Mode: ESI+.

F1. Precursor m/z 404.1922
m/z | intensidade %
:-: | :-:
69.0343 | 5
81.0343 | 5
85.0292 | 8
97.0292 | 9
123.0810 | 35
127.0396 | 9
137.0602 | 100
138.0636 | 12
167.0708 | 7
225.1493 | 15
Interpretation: Ion C18H30NO9+, likely [M+NH4]+ of C18H26O9; structure open. RT 9.9 min.
Fragment ions: 69.0343: C4H5O+ | 81.0343: C5H5O+ | 85.0292: C4H5O2+ | 97.0292: C5H5O2+ | 123.0810: C8H11O+ | 127.0396: C6H7O3+ | 137.0602: C8H9O2+ | 167.0708: C9H11O3+ | 225.1493: C13H21O3+

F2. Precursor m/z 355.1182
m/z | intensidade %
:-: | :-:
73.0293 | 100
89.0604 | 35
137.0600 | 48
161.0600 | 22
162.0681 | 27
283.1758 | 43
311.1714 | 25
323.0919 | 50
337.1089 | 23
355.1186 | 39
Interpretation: Ion formula C20H19O6+; adduct and structure open. RT 9.8 min.
Ranked candidates: COc1cc(C2Oc3c(OC)cc(C=CC=O)cc3C2C=O)ccc1O as [M+H]+ 0.10 | COC(=O)C=Cc1ccc2c(c1)OC(CO)C(c1ccc(O)c(OC)c1)O2 as [M+H-H2O]+ 0.08 | none of these 0.82
Fragment ions: 73.0293: C3H5O2+ | 89.0604: C4H9O2+ | 137.0600: C8H9O2+ | 161.0600: C10H9O2+ | 162.0681: C10H10O2+• | 337.1089: C20H17O5+ | 355.1186: C20H19O6+ precursor

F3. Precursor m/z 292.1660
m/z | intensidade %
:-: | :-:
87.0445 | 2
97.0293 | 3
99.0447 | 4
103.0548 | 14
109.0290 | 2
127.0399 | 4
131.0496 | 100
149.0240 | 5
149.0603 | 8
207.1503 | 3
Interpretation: Not annotated. RT 9.8 min.

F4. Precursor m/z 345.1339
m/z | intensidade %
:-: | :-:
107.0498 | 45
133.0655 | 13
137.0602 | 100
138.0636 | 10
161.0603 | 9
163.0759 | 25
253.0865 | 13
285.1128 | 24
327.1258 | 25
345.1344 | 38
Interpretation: Ion C19H21O6+, likely [M+H]+ of C19H20O6; structure open. RT 9.9 min.
Fragment ions: 107.0498: C7H7O+ | 133.0655: C9H9O+ | 137.0602: C8H9O2+ | 161.0603: C10H9O2+ | 163.0759: C10H11O2+ | 253.0865: C16H13O3+ | 285.1128: C17H17O4+ | 345.1344: C19H21O6+ precursor

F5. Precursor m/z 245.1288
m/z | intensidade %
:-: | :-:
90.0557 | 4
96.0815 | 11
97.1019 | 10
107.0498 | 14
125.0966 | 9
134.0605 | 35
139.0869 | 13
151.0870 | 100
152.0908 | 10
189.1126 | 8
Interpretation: Ion C14H17N2O2+, likely [M+H]+ of C14H16N2O2; structure open. Class: Benzene and substituted derivatives. RT 9.8 min.
Fragment ions: 96.0815: C6H10N+ | 97.1019: C7H13+ | 107.0498: C7H7O+ | 125.0966: C8H13O+ | 134.0605: C8H8NO+ | 139.0869: C7H11N2O+ | 151.0870: C8H11N2O+

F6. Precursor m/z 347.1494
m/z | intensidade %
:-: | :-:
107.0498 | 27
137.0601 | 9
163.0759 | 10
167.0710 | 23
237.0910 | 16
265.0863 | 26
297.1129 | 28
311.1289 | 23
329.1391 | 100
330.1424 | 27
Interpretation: Ion formula C19H23O6+; adduct and structure open. RT 9.7 min.
Fragment ions: 107.0498: C7H7O+ | 137.0601: C8H9O2+ | 163.0759: C10H11O2+ | 167.0710: C9H11O3+ | 297.1129: C18H17O4+ | 311.1289: C19H19O4+ | 329.1391: C19H21O5+

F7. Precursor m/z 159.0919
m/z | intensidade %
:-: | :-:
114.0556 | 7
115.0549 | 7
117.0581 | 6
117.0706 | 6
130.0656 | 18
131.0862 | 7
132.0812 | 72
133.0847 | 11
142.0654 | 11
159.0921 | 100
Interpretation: Ion formula C10H11N2+; adduct and structure open. RT 9.7 min.
Fragment ions: 115.0549: C9H7+ | 117.0706: C9H9+ | 130.0656: C9H8N+ | 132.0812: C9H10N+ | 142.0654: C10H8N+ | 159.0921: C10H11N2+ precursor

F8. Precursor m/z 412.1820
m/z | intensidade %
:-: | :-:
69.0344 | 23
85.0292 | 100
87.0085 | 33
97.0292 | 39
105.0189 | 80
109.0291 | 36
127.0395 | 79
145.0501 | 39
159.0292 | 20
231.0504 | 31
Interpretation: Ion C16H30NO11+, likely [M+NH4]+ of C16H26O11; structure open. RT 9.9 min.
Fragment ions: 69.0344: C4H5O+ | 85.0292: C4H5O2+ | 87.0085: C3H3O3+ | 97.0292: C5H5O2+ | 105.0189: C3H5O4+ | 109.0291: C6H5O2+ | 127.0395: C6H7O3+ | 145.0501: C6H9O4+ | 159.0292: C6H7O5+

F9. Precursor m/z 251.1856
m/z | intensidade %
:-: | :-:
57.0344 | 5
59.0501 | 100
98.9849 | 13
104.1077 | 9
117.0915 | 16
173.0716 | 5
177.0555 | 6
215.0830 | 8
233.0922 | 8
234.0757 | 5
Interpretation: Ion C12H27O5+, likely [M+H]+ of C12H26O5; structure open. Class: Organooxygen compounds. RT 9.7 min.
Ranked candidates for C12H26O5 [M+H]+: Tetrapropylene glycol, CC(O)COC(C)COC(C)COC(C)CO 0.48 | CC(O)COCC(C)OC(C)COCC(C)O 0.05 | 1-[2-[2-(2-hydroxypropoxy)propoxy]propoxy]propan-2-ol, CC(O)COCC(C)OCC(C)OCC(C)O 0.04 | CC(O)COC(C)COCC(C)OCC(C)O 0.04 | none of these 0.39
Fragment ions: 57.0344: C3H5O+ | 59.0501: C3H7O+ | 117.0915: C6H13O2+

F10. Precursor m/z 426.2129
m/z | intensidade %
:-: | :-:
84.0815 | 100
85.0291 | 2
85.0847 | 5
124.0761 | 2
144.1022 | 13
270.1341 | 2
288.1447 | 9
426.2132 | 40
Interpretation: Ion C21H32NO8+, likely [M+H]+ of C21H31NO8; structure open. RT 9.6 min.
Fragment ions: 84.0815: C5H10N+ | 144.1022: C7H14NO2+ | 288.1447: C13H22NO6+ | 426.2132: C21H32NO8+ precursor

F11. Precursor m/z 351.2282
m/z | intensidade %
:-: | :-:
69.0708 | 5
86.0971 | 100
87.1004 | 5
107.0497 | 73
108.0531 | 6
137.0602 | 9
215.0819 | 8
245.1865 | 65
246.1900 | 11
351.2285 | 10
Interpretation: Ion C19H31N2O4+, likely [M+H]+ of C19H30N2O4; structure open. Class: Carboxylic acids and derivatives. RT 9.7 min.
Fragment ions: 69.0708: C5H9+ | 86.0971: C5H12N+ | 107.0497: C7H7O+ | 137.0602: C8H9O2+ | 245.1865: C12H25N2O3+ | 351.2285: C19H31N2O4+ precursor

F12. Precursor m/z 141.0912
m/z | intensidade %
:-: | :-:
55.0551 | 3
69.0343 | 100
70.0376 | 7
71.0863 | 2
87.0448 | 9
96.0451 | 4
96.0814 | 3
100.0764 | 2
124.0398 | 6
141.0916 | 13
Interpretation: Ion formula C8H13O2+; adduct and structure open. RT 9.7 min.
Fragment ions: 69.0343: C4H5O+ | 87.0448: C4H7O2+ | 141.0916: C8H13O2+ precursor

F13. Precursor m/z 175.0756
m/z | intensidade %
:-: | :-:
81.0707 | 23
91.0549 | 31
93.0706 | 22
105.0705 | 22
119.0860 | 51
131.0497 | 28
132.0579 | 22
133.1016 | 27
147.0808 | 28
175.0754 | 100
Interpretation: Ion formula C11H11O2+; adduct and structure open. RT 9.7 min.
Fragment ions: 91.0549: C7H7+ | 93.0706: C7H9+ | 105.0705: C8H9+ | 119.0860: C9H11+ | 131.0497: C9H7O+ | 132.0579: C9H8O+• | 147.0808: C10H11O+ | 175.0754: C11H11O2+ precursor

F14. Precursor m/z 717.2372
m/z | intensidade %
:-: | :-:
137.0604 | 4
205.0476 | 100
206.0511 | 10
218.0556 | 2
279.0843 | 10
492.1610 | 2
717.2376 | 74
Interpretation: No confident match or formula. RT 9.6 min.

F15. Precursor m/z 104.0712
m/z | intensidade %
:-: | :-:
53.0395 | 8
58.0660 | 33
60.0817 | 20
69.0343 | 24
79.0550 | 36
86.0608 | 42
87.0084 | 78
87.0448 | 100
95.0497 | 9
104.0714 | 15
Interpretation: Ion C4H10NO2+, likely [M+H]+ of C4H9NO2; structure open. RT 9.6 min.
Ranked candidates for C4H9NO2 [M+H]+: gamma-Aminobutyric acid, NCCCC(=O)O 0.16 | none of these 0.84
Fragment ions: 58.0660: C3H8N+ | 60.0817: C3H10N+ | 69.0343: C4H5O+ | 86.0608: C4H8NO+ | 87.0448: C4H7O2+ | 104.0714: C4H10NO2+ precursor

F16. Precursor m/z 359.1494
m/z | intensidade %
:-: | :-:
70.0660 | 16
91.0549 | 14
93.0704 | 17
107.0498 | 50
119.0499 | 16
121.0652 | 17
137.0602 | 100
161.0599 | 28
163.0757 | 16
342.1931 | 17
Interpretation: Formula C20H22O6 ([M+H]+), rings plus double bonds: 10. No structure assigned. RT 9.8 min.
Fragment ions: 91.0549: C7H7+ | 93.0704: C7H9+ | 107.0498: C7H7O+ | 119.0499: C8H7O+ | 121.0652: C8H9O+ | 137.0602: C8H9O2+ | 161.0599: C10H9O2+ | 163.0757: C10H11O2+

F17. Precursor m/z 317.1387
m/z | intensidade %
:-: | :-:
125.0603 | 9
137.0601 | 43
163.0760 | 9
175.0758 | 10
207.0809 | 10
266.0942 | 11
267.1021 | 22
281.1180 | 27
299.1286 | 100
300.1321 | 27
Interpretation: Ion formula C18H21O5+; adduct and structure open. RT 9.8 min.
Fragment ions: 125.0603: C7H9O2+ | 137.0601: C8H9O2+ | 163.0760: C10H11O2+ | 175.0758: C11H11O2+ | 207.0809: C15H11O+ | 266.0942: C17H14O3+• | 267.1021: C17H15O3+ | 281.1180: C18H17O3+ | 299.1286: C18H19O4+

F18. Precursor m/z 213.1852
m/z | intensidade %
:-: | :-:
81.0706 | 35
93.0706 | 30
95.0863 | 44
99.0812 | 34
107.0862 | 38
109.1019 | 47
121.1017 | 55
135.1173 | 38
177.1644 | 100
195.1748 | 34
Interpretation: Ion formula C13H25O2+; adduct and structure open. RT 9.9 min.
Fragment ions: 81.0706: C6H9+ | 93.0706: C7H9+ | 95.0863: C7H11+ | 99.0812: C6H11O+ | 107.0862: C8H11+ | 109.1019: C8H13+ | 135.1173: C10H15+ | 177.1644: C13H21+ | 195.1748: C13H23O+

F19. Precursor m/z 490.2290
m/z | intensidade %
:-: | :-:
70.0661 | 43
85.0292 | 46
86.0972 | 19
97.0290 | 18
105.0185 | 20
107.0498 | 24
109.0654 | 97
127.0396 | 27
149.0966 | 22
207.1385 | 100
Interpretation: Ion formula C22H36NO11+; adduct and structure open. RT 9.9 min.
Fragment ions: 85.0292: C4H5O2+ | 97.0290: C5H5O2+ | 105.0185: C3H5O4+ | 107.0498: C7H7O+ | 109.0654: C7H9O+ | 127.0396: C6H7O3+ | 149.0966: C10H13O+ | 207.1385: C13H19O2+

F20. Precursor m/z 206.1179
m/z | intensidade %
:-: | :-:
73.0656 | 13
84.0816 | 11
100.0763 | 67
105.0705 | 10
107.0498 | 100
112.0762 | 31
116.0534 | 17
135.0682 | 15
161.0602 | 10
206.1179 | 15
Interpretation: Ion formula C12H16NO2+; adduct and structure open. RT 9.8 min.
Fragment ions: 73.0656: C4H9O+ | 84.0816: C5H10N+ | 100.0763: C5H10NO+ | 105.0705: C8H9+ | 107.0498: C7H7O+ | 112.0762: C6H10NO+ | 135.0682: C8H9NO+• | 161.0602: C10H9O2+ | 206.1179: C12H16NO2+ precursor

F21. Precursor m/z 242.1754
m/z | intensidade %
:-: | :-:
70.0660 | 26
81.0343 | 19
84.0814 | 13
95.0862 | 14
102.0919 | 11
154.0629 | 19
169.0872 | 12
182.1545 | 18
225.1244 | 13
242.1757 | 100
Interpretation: Ion formula C13H24NO3+; adduct and structure open. RT 9.9 min.
Fragment ions: 81.0343: C5H5O+ | 95.0862: C7H11+ | 154.0629: C8H10O3+• | 169.0872: C9H13O3+ | 182.1545: C11H20NO+ | 242.1757: C13H24NO3+ precursor

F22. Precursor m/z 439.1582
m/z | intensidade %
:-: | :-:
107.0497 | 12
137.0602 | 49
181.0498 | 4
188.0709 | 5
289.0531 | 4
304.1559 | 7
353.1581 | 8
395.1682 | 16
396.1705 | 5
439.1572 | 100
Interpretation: Ion C19H28NaO10+, likely [M+Na]+ of C19H28O10; structure open. This ion alone may not settle the call. RT 9.8 min.
Fragment ions: 107.0497: C7H7O+ | 137.0602: C8H9O2+ | 181.0498: C9H9O4+ | 353.1581: C16H26NaO7+ | 439.1572: C19H28NaO10+ precursor

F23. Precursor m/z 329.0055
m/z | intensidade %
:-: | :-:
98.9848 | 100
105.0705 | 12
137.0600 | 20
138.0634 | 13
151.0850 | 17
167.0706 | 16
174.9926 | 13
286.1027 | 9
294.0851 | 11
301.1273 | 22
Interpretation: Unassigned. RT 9.6 min.

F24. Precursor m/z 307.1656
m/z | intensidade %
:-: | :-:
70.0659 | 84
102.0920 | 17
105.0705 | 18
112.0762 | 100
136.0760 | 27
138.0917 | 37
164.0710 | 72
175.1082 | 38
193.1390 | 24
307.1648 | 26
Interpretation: Ion C16H23N2O4+, likely [M+H]+ of C16H22N2O4; structure open. Class: Carboxylic acids and derivatives. RT 9.6 min.
Ranked candidates for C16H22N2O4 [M+H]+: CC(=O)NCCCC(NC(=O)CCc1ccccc1)C(=O)O (in silico) 0.15 | none of these 0.85
Fragment ions: 70.0659: C4H8N+ | 102.0920: C5H12NO+ | 105.0705: C8H9+ | 112.0762: C6H10NO+ | 136.0760: C8H10NO+ | 138.0917: C8H12NO+ | 164.0710: C9H10NO2+ | 175.1082: C7H15N2O3+ | 307.1648: C16H23N2O4+ precursor

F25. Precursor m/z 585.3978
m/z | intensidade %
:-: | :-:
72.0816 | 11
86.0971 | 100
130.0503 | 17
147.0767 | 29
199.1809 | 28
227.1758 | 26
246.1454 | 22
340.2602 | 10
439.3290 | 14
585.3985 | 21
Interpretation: Ion C28H53N6O7+, likely [M+H]+ of C28H52N6O7; structure open. Class: Carboxylic acids and derivatives. RT 9.7 min.
Fragment ions: 72.0816: C4H10N+ | 86.0971: C5H12N+ | 130.0503: C5H8NO3+ | 147.0767: C5H11N2O3+ | 199.1809: C11H23N2O+ | 227.1758: C12H23N2O2+ | 246.1454: C10H20N3O4+ | 439.3290: C23H43N4O4+ | 585.3985: C28H53N6O7+ precursor

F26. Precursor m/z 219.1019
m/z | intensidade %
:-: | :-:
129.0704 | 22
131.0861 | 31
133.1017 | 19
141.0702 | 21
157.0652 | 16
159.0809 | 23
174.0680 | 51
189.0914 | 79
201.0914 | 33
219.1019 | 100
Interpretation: Ion formula C13H15O3+; adduct and structure open. RT 9.6 min.
Fragment ions: 129.0704: C10H9+ | 131.0861: C10H11+ | 133.1017: C10H13+ | 141.0702: C11H9+ | 157.0652: C11H9O+ | 159.0809: C11H11O+ | 174.0680: C11H10O2+• | 189.0914: C12H13O2+ | 201.0914: C13H13O2+ | 219.1019: C13H15O3+ precursor

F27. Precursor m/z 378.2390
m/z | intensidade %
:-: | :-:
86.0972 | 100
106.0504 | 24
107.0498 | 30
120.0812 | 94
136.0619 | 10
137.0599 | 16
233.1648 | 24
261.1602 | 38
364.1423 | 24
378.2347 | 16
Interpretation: Ion C20H32N3O4+, likely [M+H]+ of C20H31N3O4; structure open. RT 9.8 min.
Ranked candidates for C20H31N3O4 [M+H]+: Ile-Phe-Val, CCC(C)C(N)C(=O)NC(Cc1ccccc1)C(=O)NC(C(=O)O)C(C)C 0.12 | none of these 0.88
Fragment ions: 86.0972: C5H12N+ | 106.0504: C3H8NO3+ | 107.0498: C7H7O+ | 120.0812: C8H10N+ | 136.0619: C4H10NO4+ | 137.0599: C8H9O2+ | 261.1602: C15H21N2O2+

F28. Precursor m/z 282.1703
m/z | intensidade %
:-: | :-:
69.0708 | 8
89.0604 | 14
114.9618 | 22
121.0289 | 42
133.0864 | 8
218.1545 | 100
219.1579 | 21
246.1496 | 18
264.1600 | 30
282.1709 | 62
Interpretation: Ion formula C15H24NO4+; adduct and structure open. RT 9.8 min.
Fragment ions: 69.0708: C5H9+ | 121.0289: C7H5O2+ | 218.1545: C14H20NO+ | 246.1496: C15H20NO2+ | 264.1600: C15H22NO3+ | 282.1709: C15H24NO4+ precursor

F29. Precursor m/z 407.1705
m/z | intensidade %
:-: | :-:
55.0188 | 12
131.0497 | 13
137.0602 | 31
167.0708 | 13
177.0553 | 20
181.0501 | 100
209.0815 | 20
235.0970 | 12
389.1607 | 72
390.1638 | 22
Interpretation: Ion C21H27O8+, likely [M+H]+ of C21H26O8; structure open. Class: Dibenzylbutane lignans. RT 9.7 min.
Ranked candidates for C21H26O8 [M+H]+: COc1cc(CC(CO)C(CO)C(=O)c2cc(OC)c(O)c(OC)c2)ccc1O (in silico) 0.18 | none of these 0.82
Fragment ions: 55.0188: C3H3O+ | 131.0497: C9H7O+ | 137.0602: C8H9O2+ | 167.0708: C9H11O3+ | 177.0553: C10H9O3+ | 181.0501: C9H9O4+ | 209.0815: C11H13O4+ | 235.0970: C13H15O4+ | 389.1607: C21H25O7+

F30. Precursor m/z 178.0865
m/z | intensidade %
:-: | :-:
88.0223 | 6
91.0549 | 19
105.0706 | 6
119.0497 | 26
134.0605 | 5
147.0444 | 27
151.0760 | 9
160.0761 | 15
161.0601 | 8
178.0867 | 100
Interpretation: Ion formula C10H12NO2+; adduct and structure open. RT 9.6 min.
Fragment ions: 91.0549: C7H7+ | 105.0706: C8H9+ | 119.0497: C8H7O+ | 134.0605: C8H8NO+ | 147.0444: C9H7O2+ | 151.0760: C9H11O2+ | 160.0761: C10H10NO+ | 161.0601: C10H9O2+ | 178.0867: C10H12NO2+ precursor

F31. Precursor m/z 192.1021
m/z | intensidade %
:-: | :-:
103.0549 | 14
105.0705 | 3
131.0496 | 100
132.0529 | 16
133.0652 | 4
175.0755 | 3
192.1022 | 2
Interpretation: Ion formula C11H14NO2+; adduct and structure open. RT 9.7 min.
Fragment ions: 103.0549: C8H7+ | 131.0496: C9H7O+ | 133.0652: C9H9O+ | 192.1022: C11H14NO2+ precursor

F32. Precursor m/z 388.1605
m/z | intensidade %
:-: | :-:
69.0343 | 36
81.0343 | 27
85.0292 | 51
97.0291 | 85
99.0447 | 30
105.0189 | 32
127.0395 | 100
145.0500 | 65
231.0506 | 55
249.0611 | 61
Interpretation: Ion C17H26NO9+, likely [M+NH4]+ of C17H22O9; structure open. Class: Organooxygen compounds. RT 9.8 min.
Ranked candidates for C17H22O9 [M+NH4]+: O=C(O)CC(=O)OCC1OC(OCCc2ccccc2)C(O)C(O)C1O (in silico) 0.19 | none of these 0.81
Fragment ions: 69.0343: C4H5O+ | 81.0343: C5H5O+ | 85.0292: C4H5O2+ | 97.0291: C5H5O2+ | 99.0447: C5H7O2+ | 105.0189: C3H5O4+ | 127.0395: C6H7O3+ | 145.0500: C6H9O4+ | 231.0506: C9H11O7+ | 249.0611: C9H13O8+

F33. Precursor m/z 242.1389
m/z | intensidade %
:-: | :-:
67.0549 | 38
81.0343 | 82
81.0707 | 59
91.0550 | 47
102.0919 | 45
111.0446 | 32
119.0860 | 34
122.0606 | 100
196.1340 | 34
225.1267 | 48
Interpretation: Ion formula C12H20NO4+; adduct and structure open. RT 9.6 min.
Fragment ions: 67.0549: C5H7+ | 81.0343: C5H5O+ | 81.0707: C6H9+ | 91.0550: C7H7+ | 111.0446: C6H7O2+ | 119.0860: C9H11+ | 196.1340: C11H18NO2+

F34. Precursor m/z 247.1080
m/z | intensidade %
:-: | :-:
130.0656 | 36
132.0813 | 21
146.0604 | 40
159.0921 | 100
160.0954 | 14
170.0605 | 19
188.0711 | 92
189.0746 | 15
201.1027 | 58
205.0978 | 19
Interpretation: Neutral formula C13H14N2O3 ([M+H]+); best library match N-Acetyltryptophan, SMILES CC(=O)NC(Cc1c[nH]c2ccccc12)C(=O)O. Belongs to Carboxylic acids and derivatives. RT 9.7 min.
Fragment ions: 130.0656: C9H8N+ indolylmethyl (quinolinium) | 132.0813: C9H10N+ | 146.0604: C9H8NO+ | 159.0921: C10H11N2+ tryptophan immonium | 170.0605: C11H8NO+ | 188.0711: C11H10NO2+ | 201.1027: C12H13N2O+ | 205.0978: C11H13N2O2+

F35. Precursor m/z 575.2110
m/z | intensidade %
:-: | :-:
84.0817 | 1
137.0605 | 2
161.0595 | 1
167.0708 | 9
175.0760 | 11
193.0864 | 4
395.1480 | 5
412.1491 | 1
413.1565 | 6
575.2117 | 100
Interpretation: Ion C27H36NaO12+, likely [M+Na]+ of C27H36O12; structure open. RT 9.6 min.
Fragment ions: 137.0605: C8H9O2+ | 167.0708: C9H11O3+ | 175.0760: C11H11O2+ | 193.0864: C11H13O3+ | 395.1480: C21H24NaO6+ | 575.2117: C27H36NaO12+ precursor

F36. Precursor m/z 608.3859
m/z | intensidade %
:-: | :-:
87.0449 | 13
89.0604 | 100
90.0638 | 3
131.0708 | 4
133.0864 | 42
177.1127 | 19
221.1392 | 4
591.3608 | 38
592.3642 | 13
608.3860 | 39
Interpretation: C26H54O14, [M+NH4]+: HO-PEG13-OH or an isomer (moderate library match). OCCOCCOCCOCCOCCOCCOCCOCCOCCOCCOCCOCCOCCO. RT 9.7 min.
Fragment ions: 87.0449: C4H7O2+ | 89.0604: C4H9O2+ | 133.0864: C6H13O3+ | 177.1127: C8H17O4+ | 221.1392: C10H21O5+ | 608.3860: C26H58NO14+ precursor

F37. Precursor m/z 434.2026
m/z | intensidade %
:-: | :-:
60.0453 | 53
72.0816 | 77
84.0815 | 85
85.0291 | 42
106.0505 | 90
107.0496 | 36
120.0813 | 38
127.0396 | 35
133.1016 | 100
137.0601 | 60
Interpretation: Ion formula C19H32NO10+; adduct and structure open. RT 9.8 min.
Fragment ions: 85.0291: C4H5O2+ | 107.0496: C7H7O+ | 127.0396: C6H7O3+ | 133.1016: C10H13+ | 137.0601: C8H9O2+

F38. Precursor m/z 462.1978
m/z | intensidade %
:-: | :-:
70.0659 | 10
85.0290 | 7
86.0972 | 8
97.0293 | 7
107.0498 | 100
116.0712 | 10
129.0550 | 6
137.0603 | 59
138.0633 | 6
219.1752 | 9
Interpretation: Ion formula C20H32NO11+; adduct and structure open. RT 9.8 min.
Fragment ions: 85.0290: C4H5O2+ | 97.0293: C5H5O2+ | 107.0498: C7H7O+ | 129.0550: C6H9O3+ | 137.0603: C8H9O2+ | 219.1752: C15H23O+

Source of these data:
Organism: Cyrtopodium glutiniferum
Mass spectrometer: Q Exactive Plus
Preparation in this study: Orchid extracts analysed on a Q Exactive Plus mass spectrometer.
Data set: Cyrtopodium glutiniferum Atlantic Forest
